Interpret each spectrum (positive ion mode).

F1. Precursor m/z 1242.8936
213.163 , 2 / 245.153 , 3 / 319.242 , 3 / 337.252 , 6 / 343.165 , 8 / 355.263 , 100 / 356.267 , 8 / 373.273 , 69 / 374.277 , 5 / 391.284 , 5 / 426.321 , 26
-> No confident match or formula. Retention 295 s.

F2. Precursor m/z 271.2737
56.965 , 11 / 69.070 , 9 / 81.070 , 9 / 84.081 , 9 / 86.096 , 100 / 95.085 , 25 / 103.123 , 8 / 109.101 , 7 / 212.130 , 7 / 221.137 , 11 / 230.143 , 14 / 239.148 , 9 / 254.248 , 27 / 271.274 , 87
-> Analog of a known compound (CCCCCCCCCCCC(=O)NCCCCCN); mass difference -14.0157, -CH2. That gives C16H34N2O ([M+H]+). The link is tentative. Retention 299 s.
Peak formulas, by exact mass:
- m/z 271.274 C16H35N2O+ precursor
- m/z 254.248 C16H32NO+ loss of NH3
- m/z 109.101 C8H13+
- m/z 103.123 C5H15N2+
- m/z 95.085 C7H11+
- m/z 86.096 C5H12N+
- m/z 81.070 C6H9+
- m/z 69.070 C5H9+

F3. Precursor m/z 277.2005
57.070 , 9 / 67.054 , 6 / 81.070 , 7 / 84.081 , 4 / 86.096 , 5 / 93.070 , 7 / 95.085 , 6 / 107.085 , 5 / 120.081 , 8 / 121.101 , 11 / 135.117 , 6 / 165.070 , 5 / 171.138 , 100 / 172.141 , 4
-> Ion C14H29O5+, likely [M+H]+ of C14H28O5; structure open. Likely class: Fatty Acyls. Confidence 0.94. Retention 300 s.
Peak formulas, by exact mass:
- m/z 171.138 C10H19O2+
- m/z 135.117 C10H15+
- m/z 121.101 C9H13+
- m/z 107.085 C8H11+
- m/z 95.085 C7H11+
- m/z 93.070 C7H9+
- m/z 81.070 C6H9+
- m/z 67.054 C5H7+
- m/z 57.070 C4H9+

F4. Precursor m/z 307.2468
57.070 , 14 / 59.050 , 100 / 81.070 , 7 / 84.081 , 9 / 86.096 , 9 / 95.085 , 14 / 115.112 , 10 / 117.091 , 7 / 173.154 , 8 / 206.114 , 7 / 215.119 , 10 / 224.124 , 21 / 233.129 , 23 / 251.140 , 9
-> Ion C16H35O5+, likely [M+H]+ of C16H34O5; structure open. Confidence 0.92. Retention 300 s.
Chance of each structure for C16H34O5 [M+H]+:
- 3-[3-[3-(3-butoxypropoxy)propoxy]propoxy]propan-1-ol, CCCCOCCCOCCCOCCCOCCCO, p=0.39
- 2-[2-[2-(2-butoxypropoxy)propoxy]propoxy]propan-1-ol, CCCCOC(C)COC(C)COC(C)COC(C)CO, p=0.09
- 2-[2-[2-(2-butan-2-yloxypropoxy)propoxy]propoxy]propan-1-ol, CCC(C)OC(C)COC(C)COC(C)COC(C)CO, p=0.04
- CC(C)COC(C)COC(C)COC(C)COC(C)CO, p=0.03
- other, p=0.45
Peak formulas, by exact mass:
- m/z 173.154 C10H21O2+
- m/z 117.091 C6H13O2+
- m/z 115.112 C7H15O+
- m/z 95.085 C7H11+
- m/z 81.070 C6H9+
- m/z 59.050 C3H7O+
- m/z 57.070 C4H9+

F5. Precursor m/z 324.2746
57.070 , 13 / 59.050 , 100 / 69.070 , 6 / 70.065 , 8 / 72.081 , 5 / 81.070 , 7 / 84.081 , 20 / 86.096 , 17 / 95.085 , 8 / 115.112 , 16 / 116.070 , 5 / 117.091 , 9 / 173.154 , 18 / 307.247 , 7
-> Composition C16H38NO5+; not identified further. Likely class: Organooxygen compounds. Confidence 0.99. Retention 301 s.
Peak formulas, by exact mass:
- m/z 307.247 C16H35O5+ loss of NH3
- m/z 173.154 C10H21O2+
- m/z 117.091 C6H13O2+
- m/z 115.112 C7H15O+
- m/z 95.085 C7H11+
- m/z 81.070 C6H9+
- m/z 69.070 C5H9+
- m/z 59.050 C3H7O+
- m/z 57.070 C4H9+

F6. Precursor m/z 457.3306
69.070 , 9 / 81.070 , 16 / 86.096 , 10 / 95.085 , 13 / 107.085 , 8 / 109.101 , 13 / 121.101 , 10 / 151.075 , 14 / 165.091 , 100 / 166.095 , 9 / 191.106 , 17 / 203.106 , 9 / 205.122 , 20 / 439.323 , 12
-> Composition C29H45O4+; not identified further. Likely class: Prenol lipids. Confidence 1.00. Retention 302 s.
Peak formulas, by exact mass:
- m/z 205.122 C13H17O2+
- m/z 203.106 C13H15O2+
- m/z 191.106 C12H15O2+
- m/z 165.091 C10H13O2+
- m/z 151.075 C9H11O2+
- m/z 121.101 C9H13+
- m/z 109.101 C8H13+
- m/z 107.085 C8H11+
- m/z 95.085 C7H11+
- m/z 81.070 C6H9+
- m/z 69.070 C5H9+

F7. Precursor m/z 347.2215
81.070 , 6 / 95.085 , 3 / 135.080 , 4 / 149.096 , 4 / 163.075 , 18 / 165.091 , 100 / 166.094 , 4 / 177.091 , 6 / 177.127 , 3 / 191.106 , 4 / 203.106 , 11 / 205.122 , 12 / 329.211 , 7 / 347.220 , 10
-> Ion C21H31O4+, likely [M+H]+ of C21H30O4; structure open. Likely class: Benzopyrans. Confidence 0.93. Retention 303 s.
Chance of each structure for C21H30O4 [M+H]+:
- 7'-carboxy-alpha-tocotrienol, CC(=CCCC1(C)CCc2c(C)c(O)c(C)c(C)c2O1)CCC(=O)O, p=0.38
- CCOC(=O)C(C)=CCCC1(C)CCc2c(C)c(O)c(C)c(C)c2O1, p=0.13
- other, p=0.49
Peak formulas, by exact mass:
- m/z 347.220 C21H31O4+ precursor
- m/z 329.211 C21H29O3+ loss of H2O
- m/z 205.122 C13H17O2+
- m/z 203.106 C13H15O2+
- m/z 191.106 C12H15O2+
- m/z 177.091 C11H13O2+
- m/z 165.091 C10H13O2+
- m/z 163.075 C10H11O2+
- m/z 149.096 C10H13O+
- m/z 81.070 C6H9+

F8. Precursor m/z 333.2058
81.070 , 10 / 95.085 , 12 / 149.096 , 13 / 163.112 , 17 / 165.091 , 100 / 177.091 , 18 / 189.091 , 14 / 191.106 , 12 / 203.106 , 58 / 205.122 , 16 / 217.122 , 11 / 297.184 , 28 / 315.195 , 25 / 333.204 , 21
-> Composition C20H29O4+; not identified further. Confidence 1.00. Retention 307 s.
Peak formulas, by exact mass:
- m/z 333.204 C20H29O4+ precursor
- m/z 315.195 C20H27O3+ loss of H2O
- m/z 297.184 C20H25O2+ loss of 2 H2O
- m/z 217.122 C14H17O2+
- m/z 205.122 C13H17O2+
- m/z 203.106 C13H15O2+
- m/z 191.106 C12H15O2+
- m/z 189.091 C12H13O2+
- m/z 177.091 C11H13O2+
- m/z 165.091 C10H13O2+
- m/z 163.112 C11H15O+
- m/z 149.096 C10H13O+
- m/z 95.085 C7H11+
- m/z 81.070 C6H9+

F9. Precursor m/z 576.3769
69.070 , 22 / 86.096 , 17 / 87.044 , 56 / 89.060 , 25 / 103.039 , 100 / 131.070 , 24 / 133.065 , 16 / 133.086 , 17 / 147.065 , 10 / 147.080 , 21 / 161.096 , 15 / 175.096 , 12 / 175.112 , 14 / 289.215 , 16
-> Ion C29H54NO10+, likely [M+NH4]+ of C29H50O10; structure open. Confidence 0.92. Retention 307 s.
Peak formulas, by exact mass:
- m/z 289.215 C19H29O2+
- m/z 175.112 C12H15O+
- m/z 175.096 C8H15O4+
- m/z 161.096 C11H13O+
- m/z 147.080 C10H11O+
- m/z 147.065 C6H11O4+
- m/z 133.086 C6H13O3+
- m/z 133.065 C9H9O+
- m/z 131.070 C6H11O3+
- m/z 103.039 C4H7O3+
- m/z 89.060 C4H9O2+
- m/z 87.044 C4H7O2+
- m/z 69.070 C5H9+

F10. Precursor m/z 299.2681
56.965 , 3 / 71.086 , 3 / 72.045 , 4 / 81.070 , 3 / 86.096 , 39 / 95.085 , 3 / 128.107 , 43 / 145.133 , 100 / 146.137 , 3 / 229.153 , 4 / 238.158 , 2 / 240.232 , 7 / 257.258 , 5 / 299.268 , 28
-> Ion C17H35N2O2+, likely [M+H]+ of C17H34N2O2; structure open. Likely class: Carboximidic acids and derivatives. Confidence 0.98. Retention 310 s.
Chance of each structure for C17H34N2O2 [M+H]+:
- CCCCCCCCCC(=O)NCCCCCNC(C)=O (in silico), p=0.22
- other, p=0.78
Peak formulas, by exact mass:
- m/z 299.268 C17H35N2O2+ precursor
- m/z 257.258 C15H33N2O+ loss of C2H2O
- m/z 240.232 C15H30NO+ loss of C2H5NO
- m/z 145.133 C7H17N2O+
- m/z 128.107 C7H14NO+
- m/z 86.096 C5H12N+

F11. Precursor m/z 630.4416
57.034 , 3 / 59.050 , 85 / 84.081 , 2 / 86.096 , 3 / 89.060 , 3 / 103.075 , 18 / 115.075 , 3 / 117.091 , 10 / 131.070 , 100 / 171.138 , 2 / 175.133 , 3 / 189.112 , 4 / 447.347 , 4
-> Ion C30H64NO12+, likely [M+NH4]+ of C30H60O12; structure open. Confidence 0.95. Retention 311 s.
Chance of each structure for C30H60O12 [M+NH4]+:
- CC(O)COC(C)COC(C)COC(C)COC(C)COC(C)COC(C)COC(C)COC(C)COC(C)C(=O)O (in silico), p=0.11
- CC(O)COC(C)COC(C)COC(C)COC(C)COC(C)COC(C)COC(C)COC(C)COCCC(=O)O, p=0.04
- other, p=0.85
Peak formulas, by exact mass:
- m/z 189.112 C9H17O4+
- m/z 131.070 C6H11O3+
- m/z 117.091 C6H13O2+
- m/z 103.075 C5H11O2+
- m/z 59.050 C3H7O+

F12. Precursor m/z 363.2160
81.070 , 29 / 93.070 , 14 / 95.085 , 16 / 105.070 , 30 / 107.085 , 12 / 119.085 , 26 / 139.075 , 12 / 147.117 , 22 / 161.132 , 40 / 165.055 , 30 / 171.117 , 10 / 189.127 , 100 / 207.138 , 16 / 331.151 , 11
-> Ion C21H31O5+, likely [M+H]+ of C21H30O5; structure open. Confidence 0.80. Retention 312 s.
Peak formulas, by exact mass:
- m/z 207.138 C13H19O2+
- m/z 189.127 C13H17O+
- m/z 171.117 C13H15+
- m/z 165.055 C9H9O3+
- m/z 161.132 C12H17+
- m/z 147.117 C11H15+
- m/z 139.075 C8H11O2+
- m/z 119.085 C9H11+
- m/z 107.085 C8H11+
- m/z 105.070 C8H9+
- m/z 95.085 C7H11+
- m/z 93.070 C7H9+
- m/z 81.070 C6H9+

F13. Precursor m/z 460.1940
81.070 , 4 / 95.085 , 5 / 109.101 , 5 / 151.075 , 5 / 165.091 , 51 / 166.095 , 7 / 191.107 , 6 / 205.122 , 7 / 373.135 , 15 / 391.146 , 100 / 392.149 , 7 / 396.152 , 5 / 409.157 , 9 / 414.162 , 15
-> Unassigned. Retention 313 s.

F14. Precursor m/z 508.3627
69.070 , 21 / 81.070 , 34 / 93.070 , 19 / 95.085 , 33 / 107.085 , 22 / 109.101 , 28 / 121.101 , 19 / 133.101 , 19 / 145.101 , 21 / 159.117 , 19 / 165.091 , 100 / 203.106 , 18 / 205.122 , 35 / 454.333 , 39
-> Composition C29H50NO6+; not identified further. Confidence 0.98. Retention 315 s.
Peak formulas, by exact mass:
- m/z 454.333 C29H44NO3+ loss of 3 H2O
- m/z 205.122 C13H17O2+
- m/z 203.106 C13H15O2+
- m/z 165.091 C10H13O2+
- m/z 159.117 C12H15+
- m/z 145.101 C11H13+
- m/z 133.101 C10H13+
- m/z 121.101 C9H13+
- m/z 109.101 C8H13+
- m/z 107.085 C8H11+
- m/z 95.085 C7H11+
- m/z 93.070 C7H9+
- m/z 81.070 C6H9+
- m/z 69.070 C5H9+

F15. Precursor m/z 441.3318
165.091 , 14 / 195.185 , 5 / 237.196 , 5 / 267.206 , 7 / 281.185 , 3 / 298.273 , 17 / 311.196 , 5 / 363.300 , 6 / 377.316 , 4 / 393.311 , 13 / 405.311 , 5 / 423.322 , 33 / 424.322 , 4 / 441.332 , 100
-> Level 4: C24H44N2O5 | [M+H]+. Retention 316 s.
Peak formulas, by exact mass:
- m/z 441.332 C24H45N2O5+ precursor
- m/z 423.322 C24H43N2O4+ loss of H2O
- m/z 405.311 C24H41N2O3+ loss of 2 H2O
- m/z 393.311 C23H41N2O3+ loss of CH4O2
- m/z 377.316 C23H41N2O2+ loss of CH2O2 + H2O
- m/z 363.300 C22H39N2O2+ loss of C2H6O3
- m/z 311.196 C16H27N2O4+
- m/z 298.273 C18H36NO2+
- m/z 281.185 C15H25N2O3+
- m/z 267.206 C15H27N2O2+
- m/z 237.196 C14H25N2O+
- m/z 195.185 C12H23N2+
- m/z 165.091 C10H13O2+

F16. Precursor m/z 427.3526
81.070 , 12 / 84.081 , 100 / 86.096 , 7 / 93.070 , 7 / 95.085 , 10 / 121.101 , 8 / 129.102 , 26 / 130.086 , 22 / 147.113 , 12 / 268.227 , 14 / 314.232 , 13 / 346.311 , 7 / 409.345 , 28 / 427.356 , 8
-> Ion C24H47N2O4+, likely [M+H]+ of C24H46N2O4; structure open. Confidence 0.93. Retention 317 s.
Peak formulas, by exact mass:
- m/z 427.356 C24H47N2O4+ precursor
- m/z 346.311 C23H40NO+ loss of CH7NO3
- m/z 314.232 C17H32NO4+
- m/z 268.227 C16H30NO2+
- m/z 147.113 C6H15N2O2+
- m/z 130.086 C6H12NO2+
- m/z 129.102 C6H13N2O+
- m/z 121.101 C9H13+
- m/z 95.085 C7H11+
- m/z 93.070 C7H9+
- m/z 86.096 C5H12N+
- m/z 84.081 C5H10N+
- m/z 81.070 C6H9+

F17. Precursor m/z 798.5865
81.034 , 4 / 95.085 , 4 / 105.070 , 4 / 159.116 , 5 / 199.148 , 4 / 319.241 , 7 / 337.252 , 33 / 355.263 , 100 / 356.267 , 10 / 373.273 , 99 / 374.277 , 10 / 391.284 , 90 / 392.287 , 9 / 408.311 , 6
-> Composition C48H80NO8+; not identified further. Another ion of the same compound would help confirm this. Confidence 0.97. Retention 319 s.
Peak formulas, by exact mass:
- m/z 408.311 C24H42NO4+
- m/z 391.284 C24H39O4+
- m/z 373.273 C24H37O3+
- m/z 355.263 C24H35O2+
- m/z 337.252 C24H33O+
- m/z 319.241 C24H31+
- m/z 199.148 C15H19+
- m/z 159.116 C12H15+
- m/z 95.085 C7H11+

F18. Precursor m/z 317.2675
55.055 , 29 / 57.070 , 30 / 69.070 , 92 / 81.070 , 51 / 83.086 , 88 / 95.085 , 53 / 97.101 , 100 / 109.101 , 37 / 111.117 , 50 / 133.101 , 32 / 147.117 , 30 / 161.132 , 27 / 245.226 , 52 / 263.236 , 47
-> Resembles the [M+H]+ spectrum of FA 18:1;O2 (m/z 315.2530); the precursor differs by +H2. Ion C18H37O4+, neutral C18H36O4. Treat the relationship as a lead only. Retention 319 s.
Peak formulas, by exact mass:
- m/z 263.236 C18H31O+ loss of 3 H2O
- m/z 161.132 C12H17+
- m/z 147.117 C11H15+
- m/z 133.101 C10H13+
- m/z 111.117 C8H15+
- m/z 109.101 C8H13+
- m/z 97.101 C7H13+
- m/z 95.085 C7H11+
- m/z 83.086 C6H11+
- m/z 81.070 C6H9+
- m/z 69.070 C5H9+
- m/z 57.070 C4H9+
- m/z 55.055 C4H7+

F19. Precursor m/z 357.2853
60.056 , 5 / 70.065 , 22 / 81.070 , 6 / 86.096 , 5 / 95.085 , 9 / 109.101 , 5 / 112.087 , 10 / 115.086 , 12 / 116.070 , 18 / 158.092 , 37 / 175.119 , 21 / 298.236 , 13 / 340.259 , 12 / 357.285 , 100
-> Putatively Arg-C12:0 (C18H36N4O3, [M+H]+): CCCCCCCCCCCC(=O)NC(CCCN=C(N)N)C(=O)O Chain, branch and double-bond positions are not determined. Class: Carboxylic acids and derivatives. Retention 319 s.
Peak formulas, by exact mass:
- m/z 357.285 C18H37N4O3+ precursor
- m/z 340.259 C18H34N3O3+ loss of NH3
- m/z 175.119 C6H15N4O2+
- m/z 158.092 C6H12N3O2+
- m/z 116.070 C5H10NO2+
- m/z 115.086 C5H11N2O+
- m/z 112.087 C5H10N3+
- m/z 109.101 C8H13+
- m/z 95.085 C7H11+
- m/z 81.070 C6H9+
- m/z 70.065 C4H8N+

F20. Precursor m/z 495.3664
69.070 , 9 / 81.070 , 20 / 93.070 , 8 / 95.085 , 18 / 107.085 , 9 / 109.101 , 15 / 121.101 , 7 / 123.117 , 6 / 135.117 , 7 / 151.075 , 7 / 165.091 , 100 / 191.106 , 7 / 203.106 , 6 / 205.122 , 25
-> Ion C29H51O6+, likely [M+H]+ of C29H50O6; structure open. Likely class: Prenol lipids. Confidence 0.92. Retention 321 s.
Peak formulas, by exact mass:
- m/z 205.122 C13H17O2+
- m/z 203.106 C13H15O2+
- m/z 191.106 C12H15O2+
- m/z 165.091 C10H13O2+
- m/z 151.075 C9H11O2+
- m/z 135.117 C10H15+
- m/z 123.117 C9H15+
- m/z 121.101 C9H13+
- m/z 109.101 C8H13+
- m/z 107.085 C8H11+
- m/z 95.085 C7H11+
- m/z 93.070 C7H9+
- m/z 81.070 C6H9+
- m/z 69.070 C5H9+

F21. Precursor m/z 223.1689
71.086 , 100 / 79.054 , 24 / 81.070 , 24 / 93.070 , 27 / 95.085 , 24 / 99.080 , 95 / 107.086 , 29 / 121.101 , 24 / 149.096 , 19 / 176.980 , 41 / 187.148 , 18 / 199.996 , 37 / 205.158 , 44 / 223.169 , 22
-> Precursor ion composition C14H23O2+; no structure assigned. Retention 321 s.
Peak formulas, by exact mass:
- m/z 223.169 C14H23O2+ precursor
- m/z 205.158 C14H21O+ loss of H2O
- m/z 187.148 C14H19+ loss of 2 H2O
- m/z 149.096 C10H13O+ loss of C4H10O
- m/z 121.101 C9H13+
- m/z 107.086 C8H11+
- m/z 99.080 C6H11O+
- m/z 95.085 C7H11+
- m/z 93.070 C7H9+
- m/z 81.070 C6H9+
- m/z 79.054 C6H7+
- m/z 71.086 C5H11+

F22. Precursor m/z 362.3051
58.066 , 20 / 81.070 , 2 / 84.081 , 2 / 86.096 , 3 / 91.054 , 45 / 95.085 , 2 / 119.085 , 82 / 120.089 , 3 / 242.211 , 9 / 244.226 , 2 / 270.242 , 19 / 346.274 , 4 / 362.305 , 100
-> Composition C23H40NO2+; not identified further. Confidence 1.00. Retention 323 s.
Peak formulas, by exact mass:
- m/z 362.305 C23H40NO2+ precursor
- m/z 346.274 C22H36NO2+ loss of CH4
- m/z 270.242 C16H32NO2+ loss of C7H8
- m/z 242.211 C14H28NO2+
- m/z 119.085 C9H11+
- m/z 91.054 C7H7+
- m/z 58.066 C3H8N+

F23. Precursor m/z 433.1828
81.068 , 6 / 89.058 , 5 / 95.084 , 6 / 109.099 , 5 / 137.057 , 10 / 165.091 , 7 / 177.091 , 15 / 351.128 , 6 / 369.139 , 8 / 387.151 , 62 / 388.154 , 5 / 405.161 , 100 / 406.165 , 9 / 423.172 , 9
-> No confident match or formula. Retention 323 s.

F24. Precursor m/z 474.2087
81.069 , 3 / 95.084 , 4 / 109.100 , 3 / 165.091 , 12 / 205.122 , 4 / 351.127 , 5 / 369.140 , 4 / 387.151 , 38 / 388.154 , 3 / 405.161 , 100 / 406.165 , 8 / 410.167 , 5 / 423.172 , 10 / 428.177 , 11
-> Not annotated. Retention 323 s.

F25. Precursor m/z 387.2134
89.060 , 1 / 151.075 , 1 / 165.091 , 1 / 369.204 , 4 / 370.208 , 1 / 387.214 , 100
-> Composition C21H32NaO5+; not identified further. Confidence 0.94. Retention 325 s.
Chance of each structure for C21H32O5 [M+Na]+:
- CCC=CCC(O)C=CC1C(O)CC2OC(=CCCCCC(=O)O)CC21, p=0.12
- brassicicene F, COCC1(O)CCC2C1=CC1C(=C(C(C)C)C(=O)C1(C)O)CC(O)C2C, p=0.04
- other, p=0.84
Peak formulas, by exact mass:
- m/z 387.214 C21H32NaO5+ precursor
- m/z 369.204 C21H30NaO4+ loss of H2O
- m/z 165.091 C10H13O2+
- m/z 151.075 C9H11O2+

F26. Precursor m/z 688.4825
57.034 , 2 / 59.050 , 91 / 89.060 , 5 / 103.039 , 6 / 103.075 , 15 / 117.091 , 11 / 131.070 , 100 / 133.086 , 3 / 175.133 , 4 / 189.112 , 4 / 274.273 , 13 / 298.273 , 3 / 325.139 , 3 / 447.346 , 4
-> Ion C33H70NO13+, likely [M+NH4]+ of C33H66O13; structure open. Likely class: Organooxygen compounds. Confidence 0.94. Retention 326 s.
Chance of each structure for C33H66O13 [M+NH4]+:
- CC(O)COC(C)COC(C)COC(C)COC(C)COC(C)COC(C)COC(C)COC(C)COC(C)COC(C)C(=O)O (in silico), p=0.10
- CC(O)COC(C)COC(C)COC(C)COC(C)COC(C)COC(C)COC(C)COC(C)COC(C)COCCC(=O)O, p=0.08
- other, p=0.82
Peak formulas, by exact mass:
- m/z 274.273 C16H36NO2+
- m/z 189.112 C9H17O4+
- m/z 175.133 C9H19O3+
- m/z 131.070 C6H11O3+
- m/z 117.091 C6H13O2+
- m/z 103.075 C5H11O2+
- m/z 103.039 C4H7O3+
- m/z 89.060 C4H9O2+
- m/z 59.050 C3H7O+

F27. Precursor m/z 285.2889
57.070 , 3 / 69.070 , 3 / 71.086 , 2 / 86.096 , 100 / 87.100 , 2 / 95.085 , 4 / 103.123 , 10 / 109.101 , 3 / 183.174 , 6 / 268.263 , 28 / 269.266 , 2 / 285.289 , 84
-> Ion C17H37N2O+, likely [M+H]+ of C17H36N2O; structure open. Likely class: Fatty Acyls. Confidence 0.99. Retention 329 s.
Chance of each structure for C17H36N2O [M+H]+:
- N-(5-aminopentyl)dodecanamide, CCCCCCCCCCCC(=O)NCCCCCN (in silico), p=0.09
- 7-amino-N-decylheptanamide, CCCCCCCCCCNC(=O)CCCCCCN, p=0.05
- N-(6-aminohexyl)undecanamide, CCCCCCCCCCC(=O)NCCCCCCN, p=0.03
- other, p=0.83
Peak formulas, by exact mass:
- m/z 285.289 C17H37N2O+ precursor
- m/z 268.263 C17H34NO+ loss of NH3
- m/z 183.174 C12H23O+
- m/z 103.123 C5H15N2+
- m/z 86.096 C5H12N+

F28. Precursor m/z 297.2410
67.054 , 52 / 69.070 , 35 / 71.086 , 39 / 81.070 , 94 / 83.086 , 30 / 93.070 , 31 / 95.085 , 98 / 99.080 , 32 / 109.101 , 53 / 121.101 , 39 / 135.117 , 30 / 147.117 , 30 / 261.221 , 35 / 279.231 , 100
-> C18H34O4, seen as [M+H-H2O]+: FA 18:1;O2. The places of the oxygens and of any double bond are not determined. Retention 329 s.
Peak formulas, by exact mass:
- m/z 279.231 C18H31O2+ loss of H2O
- m/z 261.221 C18H29O+ loss of 2 H2O
- m/z 147.117 C11H15+
- m/z 135.117 C10H15+
- m/z 121.101 C9H13+
- m/z 109.101 C8H13+
- m/z 99.080 C6H11O+
- m/z 95.085 C7H11+
- m/z 93.070 C7H9+
- m/z 83.086 C6H11+
- m/z 81.070 C6H9+
- m/z 71.086 C5H11+
- m/z 69.070 C5H9+
- m/z 67.054 C5H7+

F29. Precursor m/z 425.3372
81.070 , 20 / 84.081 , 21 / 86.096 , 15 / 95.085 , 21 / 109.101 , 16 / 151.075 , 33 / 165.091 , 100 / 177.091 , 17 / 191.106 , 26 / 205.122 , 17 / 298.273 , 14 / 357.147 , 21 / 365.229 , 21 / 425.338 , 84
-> Tentative composition C24H45N2O4+. Confidence 0.57. Retention 330 s.
Peak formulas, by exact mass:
- m/z 425.338 C24H45N2O4+ precursor
- m/z 298.273 C18H36NO2+
- m/z 205.122 C13H17O2+
- m/z 191.106 C12H15O2+
- m/z 177.091 C11H13O2+
- m/z 165.091 C10H13O2+
- m/z 151.075 C9H11O2+
- m/z 109.101 C8H13+
- m/z 95.085 C7H11+
- m/z 86.096 C5H12N+
- m/z 84.081 C5H10N+
- m/z 81.070 C6H9+

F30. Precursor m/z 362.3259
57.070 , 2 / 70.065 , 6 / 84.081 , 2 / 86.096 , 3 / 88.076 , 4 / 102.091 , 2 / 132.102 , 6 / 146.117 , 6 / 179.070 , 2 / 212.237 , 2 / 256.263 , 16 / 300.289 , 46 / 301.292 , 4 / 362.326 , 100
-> Composition C20H44NO4+; not identified further. Likely class: Organonitrogen compounds. Confidence 1.00. Retention 331 s.
Peak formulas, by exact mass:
- m/z 362.326 C20H44NO4+ precursor
- m/z 300.289 C18H38NO2+ loss of C2H6O2
- m/z 256.263 C16H34NO+
- m/z 146.117 C7H16NO2+
- m/z 132.102 C6H14NO2+
- m/z 88.076 C4H10NO+
- m/z 86.096 C5H12N+
- m/z 84.081 C5H10N+
- m/z 70.065 C4H8N+

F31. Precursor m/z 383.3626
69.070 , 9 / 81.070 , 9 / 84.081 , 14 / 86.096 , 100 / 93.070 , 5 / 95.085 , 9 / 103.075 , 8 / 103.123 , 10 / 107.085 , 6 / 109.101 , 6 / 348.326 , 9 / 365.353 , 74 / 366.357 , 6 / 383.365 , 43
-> Ion C23H47N2O2+, likely [M+H]+ of C23H46N2O2; structure open. Likely class: Fatty Acyls. Confidence 0.96. Retention 332 s.
Peak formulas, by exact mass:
- m/z 383.365 C23H47N2O2+ precursor
- m/z 365.353 C23H45N2O+ loss of H2O
- m/z 348.326 C23H42NO+ loss of H2O + NH3
- m/z 109.101 C8H13+
- m/z 107.085 C8H11+
- m/z 103.123 C5H15N2+
- m/z 103.075 C5H11O2+
- m/z 95.085 C7H11+
- m/z 93.070 C7H9+
- m/z 86.096 C5H12N+
- m/z 84.081 C5H10N+
- m/z 81.070 C6H9+
- m/z 69.070 C5H9+

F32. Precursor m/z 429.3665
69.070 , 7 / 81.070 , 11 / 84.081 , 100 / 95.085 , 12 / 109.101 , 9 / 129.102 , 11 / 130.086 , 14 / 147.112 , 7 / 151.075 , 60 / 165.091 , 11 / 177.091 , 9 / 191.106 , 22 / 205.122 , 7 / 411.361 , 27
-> Ion C24H49N2O4+, likely [M+H]+ of C24H48N2O4; structure open. Confidence 0.95. Retention 338 s.
Chance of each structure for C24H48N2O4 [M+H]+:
- 6-amino-2-(12-hydroxyoctadecanoylamino)hexanoic acid, CCCCCCC(O)CCCCCCCCCCC(=O)NC(CCCCN)C(=O)O, p=0.23
- CCCCCCCCCCCCCCCC(O)CC(=O)NC(CCCCN)C(=O)O (in silico), p=0.05
- other, p=0.72
Peak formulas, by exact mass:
- m/z 205.122 C13H17O2+
- m/z 191.106 C12H15O2+
- m/z 177.091 C11H13O2+
- m/z 165.091 C10H13O2+
- m/z 151.075 C9H11O2+
- m/z 147.112 C6H15N2O2+
- m/z 130.086 C6H12NO2+
- m/z 129.102 C6H13N2O+
- m/z 109.101 C8H13+
- m/z 95.085 C7H11+
- m/z 84.081 C5H10N+
- m/z 81.070 C6H9+
- m/z 69.070 C5H9+

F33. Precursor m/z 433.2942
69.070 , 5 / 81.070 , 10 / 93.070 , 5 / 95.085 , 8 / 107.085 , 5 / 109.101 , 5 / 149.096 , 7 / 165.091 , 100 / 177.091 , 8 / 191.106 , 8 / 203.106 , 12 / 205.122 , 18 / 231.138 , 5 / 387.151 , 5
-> Composition C26H41O5+; not identified further. Confidence 0.99. Retention 339 s.
Peak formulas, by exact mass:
- m/z 231.138 C15H19O2+
- m/z 205.122 C13H17O2+
- m/z 203.106 C13H15O2+
- m/z 191.106 C12H15O2+
- m/z 177.091 C11H13O2+
- m/z 165.091 C10H13O2+
- m/z 149.096 C10H13O+
- m/z 109.101 C8H13+
- m/z 107.085 C8H11+
- m/z 95.085 C7H11+
- m/z 93.070 C7H9+
- m/z 81.070 C6H9+
- m/z 69.070 C5H9+

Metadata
Sample origin: Homo sapiens
Mass spectrometer: Q Exactive
Study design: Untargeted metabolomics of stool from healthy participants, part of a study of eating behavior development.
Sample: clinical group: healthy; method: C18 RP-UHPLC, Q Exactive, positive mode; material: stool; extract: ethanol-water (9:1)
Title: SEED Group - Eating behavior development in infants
Keywords: Metabolomics
Accession: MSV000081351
